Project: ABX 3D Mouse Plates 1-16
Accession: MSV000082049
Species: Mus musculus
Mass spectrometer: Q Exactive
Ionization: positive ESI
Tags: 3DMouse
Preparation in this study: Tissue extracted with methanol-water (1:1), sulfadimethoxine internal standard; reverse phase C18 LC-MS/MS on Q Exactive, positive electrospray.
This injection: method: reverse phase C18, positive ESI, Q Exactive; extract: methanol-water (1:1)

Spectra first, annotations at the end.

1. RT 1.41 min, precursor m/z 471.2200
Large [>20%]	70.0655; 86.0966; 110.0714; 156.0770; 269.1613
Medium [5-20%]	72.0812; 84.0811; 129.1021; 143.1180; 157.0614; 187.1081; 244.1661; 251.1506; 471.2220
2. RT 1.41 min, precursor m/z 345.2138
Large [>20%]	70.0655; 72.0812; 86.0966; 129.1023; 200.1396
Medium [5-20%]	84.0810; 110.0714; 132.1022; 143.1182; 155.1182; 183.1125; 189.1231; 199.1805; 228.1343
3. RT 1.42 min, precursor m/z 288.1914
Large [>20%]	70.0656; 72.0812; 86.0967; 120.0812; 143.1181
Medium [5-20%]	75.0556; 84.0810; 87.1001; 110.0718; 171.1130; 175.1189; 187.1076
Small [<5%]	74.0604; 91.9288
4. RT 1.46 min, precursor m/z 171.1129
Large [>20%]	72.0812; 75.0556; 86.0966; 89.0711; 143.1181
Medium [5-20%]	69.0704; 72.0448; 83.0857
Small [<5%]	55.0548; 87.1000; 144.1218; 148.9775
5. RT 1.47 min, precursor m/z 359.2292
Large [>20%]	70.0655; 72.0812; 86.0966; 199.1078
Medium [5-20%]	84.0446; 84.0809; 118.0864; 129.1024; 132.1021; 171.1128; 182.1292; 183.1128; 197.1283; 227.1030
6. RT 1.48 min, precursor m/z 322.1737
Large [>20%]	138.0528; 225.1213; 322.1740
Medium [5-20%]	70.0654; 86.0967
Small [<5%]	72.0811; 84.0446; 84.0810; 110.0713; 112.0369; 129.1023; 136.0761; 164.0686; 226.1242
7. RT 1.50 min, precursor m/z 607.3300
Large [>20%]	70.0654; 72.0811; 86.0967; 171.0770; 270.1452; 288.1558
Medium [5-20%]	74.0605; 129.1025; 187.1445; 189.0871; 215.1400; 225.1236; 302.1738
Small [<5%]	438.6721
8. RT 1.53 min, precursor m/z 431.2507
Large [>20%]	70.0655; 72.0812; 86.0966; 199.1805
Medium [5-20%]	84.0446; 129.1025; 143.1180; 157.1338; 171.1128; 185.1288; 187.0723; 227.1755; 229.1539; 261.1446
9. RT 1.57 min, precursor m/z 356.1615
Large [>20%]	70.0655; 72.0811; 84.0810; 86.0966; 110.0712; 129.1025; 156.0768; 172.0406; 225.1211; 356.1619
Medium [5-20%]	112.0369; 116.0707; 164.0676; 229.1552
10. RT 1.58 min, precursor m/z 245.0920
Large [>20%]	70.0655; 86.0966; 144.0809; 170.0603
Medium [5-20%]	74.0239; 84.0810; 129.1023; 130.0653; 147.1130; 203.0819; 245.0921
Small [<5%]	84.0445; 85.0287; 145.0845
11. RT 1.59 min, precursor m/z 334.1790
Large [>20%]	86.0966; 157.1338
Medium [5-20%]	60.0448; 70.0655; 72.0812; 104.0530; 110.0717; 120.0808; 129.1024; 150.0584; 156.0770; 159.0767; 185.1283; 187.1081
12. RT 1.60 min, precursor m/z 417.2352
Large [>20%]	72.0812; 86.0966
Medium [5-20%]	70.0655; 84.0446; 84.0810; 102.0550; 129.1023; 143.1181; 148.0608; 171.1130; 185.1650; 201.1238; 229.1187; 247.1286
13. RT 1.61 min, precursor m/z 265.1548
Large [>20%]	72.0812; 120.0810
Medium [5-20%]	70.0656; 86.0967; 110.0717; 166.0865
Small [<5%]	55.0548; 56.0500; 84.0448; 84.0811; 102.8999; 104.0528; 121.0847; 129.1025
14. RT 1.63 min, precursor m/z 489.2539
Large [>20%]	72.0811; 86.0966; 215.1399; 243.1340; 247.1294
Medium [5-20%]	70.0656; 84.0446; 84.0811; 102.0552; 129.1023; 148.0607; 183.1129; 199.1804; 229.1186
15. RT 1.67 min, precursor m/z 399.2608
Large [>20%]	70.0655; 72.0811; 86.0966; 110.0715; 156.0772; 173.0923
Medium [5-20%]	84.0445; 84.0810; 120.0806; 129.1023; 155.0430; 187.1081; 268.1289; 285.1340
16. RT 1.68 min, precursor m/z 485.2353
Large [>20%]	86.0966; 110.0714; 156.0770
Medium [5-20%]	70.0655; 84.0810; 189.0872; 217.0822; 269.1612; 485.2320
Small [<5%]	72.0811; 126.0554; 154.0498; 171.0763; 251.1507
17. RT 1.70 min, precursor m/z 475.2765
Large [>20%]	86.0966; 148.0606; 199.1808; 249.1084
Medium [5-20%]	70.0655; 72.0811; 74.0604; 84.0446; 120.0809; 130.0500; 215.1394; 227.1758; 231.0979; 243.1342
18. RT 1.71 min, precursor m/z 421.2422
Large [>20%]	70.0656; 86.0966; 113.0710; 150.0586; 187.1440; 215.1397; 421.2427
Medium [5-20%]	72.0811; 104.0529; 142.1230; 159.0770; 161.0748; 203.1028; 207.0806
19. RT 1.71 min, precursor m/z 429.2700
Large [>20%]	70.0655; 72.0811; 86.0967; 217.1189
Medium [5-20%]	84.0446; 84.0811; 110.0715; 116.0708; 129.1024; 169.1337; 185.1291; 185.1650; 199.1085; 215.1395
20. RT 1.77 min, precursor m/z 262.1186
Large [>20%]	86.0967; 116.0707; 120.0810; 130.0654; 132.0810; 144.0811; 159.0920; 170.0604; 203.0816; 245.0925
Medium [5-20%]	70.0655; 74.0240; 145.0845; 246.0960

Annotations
1 (471.2200): Ion C19H31N6O8+, likely [M+H]+ of C19H30N6O8; structure open. Class: Polypeptides.
Annotated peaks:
  m/z 70.0655 C4H8N+
  m/z 72.0812 C4H10N+
  m/z 84.0811 C5H10N+
  m/z 86.0966 C5H12N+
  m/z 110.0714 C5H8N3+
  m/z 143.1180 C7H15N2O+
  m/z 156.0770 C6H10N3O2+
  m/z 157.0614 C6H9N2O3+
  m/z 187.1081 C8H15N2O3+
  m/z 244.1661 C11H22N3O3+
  m/z 251.1506 C12H19N4O2+
  m/z 269.1613 C12H21N4O3+
  m/z 471.2220 C19H31N6O8+ (precursor)
Structure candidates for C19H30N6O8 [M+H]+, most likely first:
  CC(C)CC(NC(=O)C(CC(=O)O)NC(=O)C(N)CO)C(=O)NC(Cc1cnc[nH]1)C(=O)O (in silico) (0.05)
  CCC(C)C(NC(=O)C(CC(=O)O)NC(=O)C(N)CO)C(=O)NC(Cc1cnc[nH]1)C(=O)O (in silico) (0.05)
  something else (0.90)
2 (345.2138): Ion C15H29N4O5+, likely [M+H]+ of C15H28N4O5; structure open.
Annotated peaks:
  m/z 70.0655 C4H8N+
  m/z 72.0812 C4H10N+
  m/z 84.0810 C5H10N+
  m/z 86.0966 C5H12N+
  m/z 110.0714 C5H8N3+
  m/z 132.1022 C6H14NO2+
  m/z 143.1182 C7H15N2O+
  m/z 155.1182 C8H15N2O+ (loss of C7H14N2O4)
  m/z 183.1125 C9H15N2O2+ (loss of C6H14N2O3)
  m/z 189.1231 C8H17N2O3+ (loss of C7H12N2O2)
  m/z 199.1805 C11H23N2O+ (loss of C4H6N2O4)
  m/z 200.1396 C9H18N3O2+ (loss of C6H11NO3)
  m/z 228.1343 C10H18N3O3+ (loss of C5H11NO2)
3 (288.1914): Ion C13H26N3O4+, likely [M+H]+ of C13H25N3O4; structure open.
Annotated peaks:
  m/z 70.0656 C4H8N+
  m/z 72.0812 C4H10N+
  m/z 74.0604 C3H8NO+
  m/z 75.0556 C2H7N2O+
  m/z 84.0810 C5H10N+
  m/z 86.0967 C5H12N+
  m/z 110.0718 C5H8N3+ (loss of C8H18O4)
  m/z 120.0812 C8H10N+ (loss of C5H16N2O4)
  m/z 143.1181 C7H15N2O+ (loss of C6H11NO3)
  m/z 171.1130 C8H15N2O2+ (loss of C5H11NO2)
  m/z 187.1076 C8H15N2O3+ (loss of C5H11NO)
Structure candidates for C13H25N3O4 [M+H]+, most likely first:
  Gly-Ile-Val, CCC(C)C(NC(=O)CN)C(=O)NC(C(=O)O)C(C)C (0.30)
  Gly-Leu-Val, CC(C)CC(NC(=O)CN)C(=O)NC(C(=O)O)C(C)C (0.08)
  something else (0.62)
4 (171.1129): Composition C8H15N2O2+; not identified further. Class: Carboxylic acids and derivatives. Co-elutes with 3, which gives this ion as a fragment: possibly formed in the source.
Annotated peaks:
  m/z 69.0704 C5H9+ (loss of C3H6N2O2)
  m/z 72.0448 C3H6NO+ (loss of C5H9NO)
  m/z 72.0812 C4H10N+ (loss of C4H5NO2)
  m/z 75.0556 C2H7N2O+ (loss of C6H8O)
  m/z 83.0857 C6H11+ (loss of C2H4N2O2)
  m/z 86.0966 C5H12N+ (loss of C3H3NO2)
  m/z 89.0711 C3H9N2O+ (loss of C5H6O)
  m/z 143.1181 C7H15N2O+ (loss of CO)
5 (359.2292): Ion C16H31N4O5+, likely [M+H]+ of C16H30N4O5; structure open. Class: Polypeptides.
Annotated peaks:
  m/z 70.0655 C4H8N+
  m/z 72.0812 C4H10N+
  m/z 84.0446 C4H6NO+
  m/z 84.0809 C5H10N+
  m/z 86.0966 C5H12N+
  m/z 118.0864 C5H12NO2+
  m/z 132.1021 C6H14NO2+
  m/z 171.1128 C8H15N2O2+ (loss of C8H16N2O3)
  m/z 182.1292 C9H16N3O+ (loss of C7H15NO4)
  m/z 183.1128 C9H15N2O2+ (loss of C7H16N2O3)
  m/z 197.1283 C10H17N2O2+ (loss of C6H14N2O3)
  m/z 199.1078 C9H15N2O3+ (loss of C7H16N2O2)
  m/z 227.1030 C10H15N2O4+ (loss of C6H16N2O)
6 (322.1737): Ion C14H25N3NaO4+, likely [M+Na]+ of C14H25N3O4; structure open.
Annotated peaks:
  m/z 70.0654 C4H8N+
  m/z 72.0811 C4H10N+
  m/z 84.0446 C4H6NO+
  m/z 84.0810 C5H10N+
  m/z 86.0967 C5H12N+
  m/z 110.0713 C5H8N3+
  m/z 112.0369 C3H7NNaO2+
  m/z 138.0528 C5H9NNaO2+ (loss of C9H16N2O2)
  m/z 225.1213 C9H18N2NaO3+ (loss of C5H7NO)
  m/z 322.1740 C14H25N3NaO4+ (precursor)
Structure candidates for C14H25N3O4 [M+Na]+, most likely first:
  Ala-Leu-Pro, CC(C)CC(NC(=O)C(C)N)C(=O)N1CCCC1C(=O)O (0.07)
  Ala-Ile-Pro, CCC(C)C(NC(=O)C(C)N)C(=O)N1CCCC1C(=O)O (0.05)
  something else (0.88)
7 (607.3300): Ion C25H47N6O11+, likely [M+H]+ of C25H46N6O11; structure open.
Annotated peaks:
  m/z 70.0654 C4H8N+
  m/z 72.0811 C4H10N+
  m/z 74.0605 C3H8NO+
  m/z 86.0967 C5H12N+
  m/z 171.0770 C7H11N2O3+
  m/z 187.1445 C9H19N2O2+
  m/z 189.0871 C7H13N2O4+
  m/z 215.1400 C10H19N2O3+
  m/z 225.1236 C11H17N2O3+
  m/z 270.1452 C12H20N3O4+
  m/z 288.1558 C12H22N3O5+
8 (431.2507): Ion C19H35N4O7+, likely [M+H]+ of C19H34N4O7; structure open.
Annotated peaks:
  m/z 70.0655 C4H8N+
  m/z 72.0812 C4H10N+
  m/z 84.0446 C4H6NO+
  m/z 86.0966 C5H12N+
  m/z 143.1180 C7H15N2O+
  m/z 157.1338 C8H17N2O+
  m/z 171.1128 C8H15N2O2+
  m/z 185.1288 C9H17N2O2+
  m/z 187.0723 C7H11N2O4+
  m/z 199.1805 C11H23N2O+
  m/z 227.1755 C12H23N2O2+
  m/z 229.1539 C11H21N2O3+
  m/z 261.1446 C11H21N2O5+ (loss of C8H14N2O2)
9 (356.1615): Ion C14H27N3NaO4S+, likely [M+Na]+ of C14H27N3O4S; structure open.
Annotated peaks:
  m/z 70.0655 C4H8N+
  m/z 72.0811 C4H10N+
  m/z 84.0810 C5H10N+
  m/z 86.0966 C5H12N+
  m/z 110.0712 C5H8N3+
  m/z 112.0369 C3H7NNaO2+
  m/z 116.0707 C5H10NO2+
  m/z 156.0768 C6H10N3O2+
  m/z 172.0406 C5H11NNaO2S+ (loss of C9H16N2O2)
  m/z 225.1211 C9H18N2NaO3+ (loss of C5H9NOS)
  m/z 229.1552 C11H21N2O3+ (loss of C3H6NNaOS)
  m/z 356.1619 C14H27N3NaO4S+ (precursor)
Structure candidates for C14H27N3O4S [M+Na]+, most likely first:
  Ala-Ile-Met, CCC(C)C(NC(=O)C(C)N)C(=O)NC(CCSC)C(=O)O (0.10)
  Ala-Leu-Met, CSCCC(NC(=O)C(CC(C)C)NC(=O)C(C)N)C(=O)O (0.05)
  something else (0.85)
10 (245.0920): Ion formula probably C13H13N2O3+. Possibly formed in the source.
Annotated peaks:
  m/z 70.0655 C4H8N+ (loss of C9H5NO3)
  m/z 74.0239 C2H4NO2+ (loss of C11H9NO)
  m/z 84.0445 C4H6NO+ (loss of C9H7NO2)
  m/z 85.0287 C4H5O2+ (loss of C9H8N2O)
  m/z 130.0653 C9H8N+ (loss of C4H5NO3)
  m/z 144.0809 C10H10N+ (loss of C3H3NO3)
  m/z 170.0603 C11H8NO+ (loss of C2H5NO2)
  m/z 203.0819 C11H11N2O2+ (loss of C2H2O)
  m/z 245.0921 C13H13N2O3+ (precursor)
11 (334.1790): Ion C14H28N3O4S+, likely [M+H]+ of C14H27N3O4S; structure open.
Annotated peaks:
  m/z 60.0448 C2H6NO+
  m/z 70.0655 C4H8N+
  m/z 72.0812 C4H10N+
  m/z 86.0966 C5H12N+
  m/z 104.0530 C4H10NS+
  m/z 110.0717 C5H8N3+
  m/z 120.0808 C8H10N+
  m/z 150.0584 C5H12NO2S+ (loss of C9H16N2O2)
  m/z 156.0770 C6H10N3O2+ (loss of C8H18O2S)
  m/z 157.1338 C8H17N2O+ (loss of C6H11NO3S)
  m/z 159.0767 C6H11N2O3+ (loss of C8H17NOS)
  m/z 185.1283 C9H17N2O2+ (loss of C5H11NO2S)
  m/z 187.1081 C8H15N2O3+ (loss of C6H13NOS)
Structure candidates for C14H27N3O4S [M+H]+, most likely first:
  Ala-Ile-Met, CCC(C)C(NC(=O)C(C)N)C(=O)NC(CCSC)C(=O)O (0.30)
  Ala-Leu-Met, CSCCC(NC(=O)C(CC(C)C)NC(=O)C(C)N)C(=O)O (0.08)
  something else (0.62)
12 (417.2352): Ion C18H33N4O7+, likely [M+H]+ of C18H32N4O7; structure open. Class: Polypeptides.
Annotated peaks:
  m/z 70.0655 C4H8N+
  m/z 72.0812 C4H10N+
  m/z 84.0446 C4H6NO+
  m/z 84.0810 C5H10N+
  m/z 86.0966 C5H12N+
  m/z 102.0550 C4H8NO2+
  m/z 143.1181 C7H15N2O+
  m/z 148.0608 C5H10NO4+
  m/z 171.1130 C8H15N2O2+
  m/z 185.1650 C10H21N2O+
  m/z 201.1238 C9H17N2O3+
  m/z 229.1187 C10H17N2O4+ (loss of C8H16N2O3)
  m/z 247.1286 C10H19N2O5+ (loss of C8H14N2O2)
13 (265.1548): Putatively Valylphenylalanine (C14H20N2O3, [M+H]+): C(N)(C(=O)NC(Cc1ccccc1)C(=O)O)C(C)C.
Annotated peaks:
  m/z 55.0548 C4H7+
  m/z 56.0500 C3H6N+
  m/z 70.0656 C4H8N+ (loss of C10H13NO3)
  m/z 72.0812 C4H10N+ valine immonium
  m/z 84.0811 C5H10N+ (loss of C9H11NO3)
  m/z 86.0967 C5H12N+ (loss of C9H9NO3)
  m/z 120.0810 C8H10N+ phenylalanine immonium
  m/z 166.0865 C9H12NO2+ (loss of C5H9NO)
14 (489.2539): Composition C21H37N4O9+; not identified further.
Annotated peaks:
  m/z 70.0656 C4H8N+
  m/z 72.0811 C4H10N+
  m/z 84.0446 C4H6NO+
  m/z 84.0811 C5H10N+
  m/z 86.0966 C5H12N+
  m/z 102.0552 C4H8NO2+
  m/z 148.0607 C5H10NO4+
  m/z 183.1129 C9H15N2O2+
  m/z 199.1804 C11H23N2O+
  m/z 215.1399 C10H19N2O3+
  m/z 229.1186 C10H17N2O4+
  m/z 243.1340 C11H19N2O4+
  m/z 247.1294 C10H19N2O5+
15 (399.2608): Ion C19H35N4O5+, likely [M+H]+ of C19H34N4O5; structure open. Class: Polypeptides.
Annotated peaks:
  m/z 70.0655 C4H8N+
  m/z 72.0811 C4H10N+
  m/z 84.0445 C4H6NO+
  m/z 84.0810 C5H10N+
  m/z 86.0966 C5H12N+
  m/z 110.0715 C5H8N3+
  m/z 120.0806 C8H10N+
  m/z 156.0772 C6H10N3O2+
  m/z 173.0923 C7H13N2O3+
  m/z 187.1081 C8H15N2O3+
  m/z 268.1289 C12H18N3O4+ (loss of C7H17NO)
16 (485.2353): Ion C20H33N6O8+, likely [M+H]+ of C20H32N6O8; structure open.
Annotated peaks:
  m/z 70.0655 C4H8N+
  m/z 72.0811 C4H10N+
  m/z 84.0810 C5H10N+
  m/z 86.0966 C5H12N+
  m/z 110.0714 C5H8N3+
  m/z 126.0554 C6H8NO2+
  m/z 156.0770 C6H10N3O2+
  m/z 189.0872 C7H13N2O4+
  m/z 217.0822 C8H13N2O5+
  m/z 251.1507 C12H19N4O2+
  m/z 269.1612 C12H21N4O3+
  m/z 485.2320 C20H33N6O8+ (precursor)
Structure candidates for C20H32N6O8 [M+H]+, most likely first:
  CC(C)CC(NC(=O)C(CCC(=O)O)NC(=O)C(N)CO)C(=O)NC(Cc1cnc[nH]1)C(=O)O (in silico) (0.09)
  CCC(C)C(NC(=O)C(CCC(=O)O)NC(=O)C(N)CO)C(=O)NC(Cc1cnc[nH]1)C(=O)O (in silico) (0.08)
  something else (0.83)
17 (475.2765): Ion C21H39N4O8+, likely [M+H]+ of C21H38N4O8; structure open.
Annotated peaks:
  m/z 70.0655 C4H8N+
  m/z 72.0811 C4H10N+
  m/z 74.0604 C3H8NO+
  m/z 84.0446 C4H6NO+
  m/z 86.0966 C5H12N+
  m/z 120.0809 C8H10N+
  m/z 130.0500 C5H8NO3+
  m/z 148.0606 C5H10NO4+
  m/z 199.1808 C11H23N2O+
  m/z 215.1394 C10H19N2O3+
  m/z 227.1758 C12H23N2O2+
  m/z 231.0979 C9H15N2O5+
  m/z 243.1342 C11H19N2O4+
  m/z 249.1084 C9H17N2O6+
Structure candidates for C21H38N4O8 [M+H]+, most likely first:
  CCC(C)C(N)C(=O)NC(CC(C)C)C(=O)NC(C(=O)NC(CCC(=O)O)C(=O)O)C(C)O (0.14)
  CCC(C)C(N)C(=O)NC(C(=O)NC(C(=O)NC(CCC(=O)O)C(=O)O)C(C)O)C(C)CC (in silico) (0.08)
  CCC(C)C(NC(=O)C(N)CC(C)C)C(=O)NC(C(=O)NC(CCC(=O)O)C(=O)O)C(C)O (in silico) (0.03)
  something else (0.75)
18 (421.2422): Ion C19H34N4NaO5+, likely [M+Na]+ of C19H34N4O5; structure open. This ion alone may not settle the call.
Annotated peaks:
  m/z 70.0656 C4H8N+
  m/z 72.0811 C4H10N+
  m/z 86.0966 C5H12N+
  m/z 113.0710 C5H9N2O+
  m/z 142.1230 C8H16NO+
  m/z 159.0770 C6H11N2O3+
  m/z 187.1440 C9H19N2O2+
  m/z 203.1028 C8H15N2O4+
  m/z 207.0806 C15H11O+
  m/z 215.1397 C10H19N2O3+
  m/z 421.2427 C19H34N4NaO5+ (precursor)
19 (429.2700): Ion C20H37N4O6+, likely [M+H]+ of C20H36N4O6; structure open. Class: Polypeptides.
Annotated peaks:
  m/z 70.0655 C4H8N+
  m/z 72.0811 C4H10N+
  m/z 84.0446 C4H6NO+
  m/z 84.0811 C5H10N+
  m/z 86.0967 C5H12N+
  m/z 110.0715 C5H8N3+
  m/z 116.0708 C5H10NO2+
  m/z 169.1337 C9H17N2O+
  m/z 185.1291 C9H17N2O2+
  m/z 185.1650 C10H21N2O+
  m/z 199.1085 C9H15N2O3+
  m/z 215.1395 C10H19N2O3+
  m/z 217.1189 C9H17N2O4+
20 (262.1186): Level 3: C13H15N3O3 | [M+H]+ | Trp-gly or isomer | NC(Cc1c[nH]c2ccccc12)C(=O)NCC(=O)O.
Annotated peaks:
  m/z 74.0240 C2H4NO2+ (loss of C11H12N2O)
  m/z 130.0654 C9H8N+ (loss of C4H8N2O3)
  m/z 132.0810 C9H10N+ (loss of C4H6N2O3)
  m/z 144.0811 C10H10N+ (loss of C3H6N2O3)
  m/z 159.0920 C10H11N2+ (loss of C3H5NO3)
  m/z 170.0604 C11H8NO+ (loss of C2H8N2O2)
  m/z 203.0816 C11H11N2O2+ (loss of C2H5NO)
  m/z 245.0925 C13H13N2O3+ (loss of NH3)
